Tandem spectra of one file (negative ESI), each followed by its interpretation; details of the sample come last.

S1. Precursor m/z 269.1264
strong (>30%): 269.126 [C11H17N4O4- (precursor)]
medium (5-30%): 137.036 [C6H5N2O2-] 207.125 [C10H15N4O-] 251.115 [C11H15N4O3-]
weak (<5%): 89.024 [C3H5O3-] 112.051 [C4H6N3O-] 168.028 169.031 173.093 [C7H13N2O3-] 183.125 [C8H15N4O-] 209.104 [C9H13N4O2-] 225.136 [C10H17N4O2-] 227.115 [C9H15N4O3-]
Interpretation: Composition C11H17N4O4-; not identified further. Class: Carboxylic acids and derivatives. Collision energy 15.

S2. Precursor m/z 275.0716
strong (>30%): 84.045 [C4H6NO-] 112.040 [C5H6NO2-] 128.018 [C5H6NOS-] 146.028 [C5H8NO2S-] 162.023 [C5H8NO3S-]
medium (5-30%): 57.034 [C3H5O-] 59.014 [C2H3O2-] 68.996 79.957 99.045 [C5H7O2-] 135.045 [C8H7O2-] 141.067 [C6H9N2O2-] 152.035 [C7H6NO3-] 185.057 [C7H9N2O4-] 196.062 [C9H10NO4-]
weak (<5%): 88.040 [C3H6NO2-] 112.985 179.035 [C9H7O4-]
Interpretation: Composition C10H15N2O5S-; not identified further. Class: Carboxylic acids and derivatives. Collision energy 40.

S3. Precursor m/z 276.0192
strong (>30%): 196.062 [C9H10NO4-] 276.019 [C9H10NO7S- (precursor)]
medium (5-30%): 186.060 215.002 [C8H7O5S-] 230.997 [C8H7O6S-]
weak (<5%): 96.960 135.045 179.035 185.057 190.019 218.067 232.070 240.051 258.992
Interpretation: C9H10NO7S-; most likely C9H11NO7S as [M-H]-. No structure assigned. Class: Carboxylic acids and derivatives. Collision energy 20.
Candidates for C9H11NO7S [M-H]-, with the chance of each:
- DOPA sulfate, NC(Cc1ccc(O)c(OS(=O)(=O)O)c1)C(=O)O (0.10)
- other (0.90)

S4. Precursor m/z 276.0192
strong (>30%): 276.019 [C9H10NO7S- (precursor)]
weak (<5%): 162.023 [C5H8NO3S-] 162.049 163.026 [C8H5NO3-•] 185.057 186.060 196.062 [C9H10NO4-] 215.002 [C8H7O5S-] 218.067 236.024 240.051 258.062
Interpretation: C9H10NO7S-; most likely C9H11NO7S as [M-H]-. No structure assigned. Class: Carboxylic acids and derivatives. Collision energy 10.
Candidates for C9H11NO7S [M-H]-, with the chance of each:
- DOPA sulfate, NC(Cc1ccc(O)c(OS(=O)(=O)O)c1)C(=O)O (0.10)
- other (0.90)

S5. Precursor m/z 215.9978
strong (>30%): 215.997 [C7H6NO5S- (precursor)]
medium (5-30%): 136.040 [C7H6NO2-]
weak (<5%): 95.976 148.070
Interpretation: C7H6NO5S-; most likely C7H7NO5S as [M-H]-. No structure assigned. Collision energy 10.

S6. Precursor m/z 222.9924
strong (>30%): 152.986 [C3H5O5S-] 222.992 [C6H7O7S- (precursor)]
medium (5-30%): 141.019 [C6H5O4-] 143.035 [C6H7O4-]
weak (<5%): 79.957 80.965 [HO3S-] 96.960 [HO4S-] 125.024 129.019 [C5H5O4-] 147.066 150.952 150.963 162.056 163.061 177.040 180.042 202.941 206.046
Interpretation: C6H7O7S-; most likely C6H8O7S as [M-H]-. No structure assigned. Collision energy 10.

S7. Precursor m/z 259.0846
strong (>30%): 146.025
medium (5-30%): 259.083 [C12H11N4O3- (precursor)]
weak (<5%): 110.036 112.051 [C4H6N3O-] 147.033 173.072
Interpretation: C12H11N4O3-; most likely C12H12N4O3 as [M-H]-. No structure assigned. Collision energy 15.
Candidates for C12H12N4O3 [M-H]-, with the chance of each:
- NC(CCN1C(=O)c2ccccc2C1=O)=NNC=O (0.10)
- NC(N)=NC(=O)CCN1C(=O)c2ccccc2C1=O (0.04)
- other (0.86)

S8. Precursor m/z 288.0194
strong (>30%): 243.992 [C8H6NO6S-] 288.018 [C10H10NO7S- (precursor)]
Interpretation: Formula only (level 4): C10H11NO7S, [M-H]-. Collision energy 15.

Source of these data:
Source given for the study: Homo sapiens
Project: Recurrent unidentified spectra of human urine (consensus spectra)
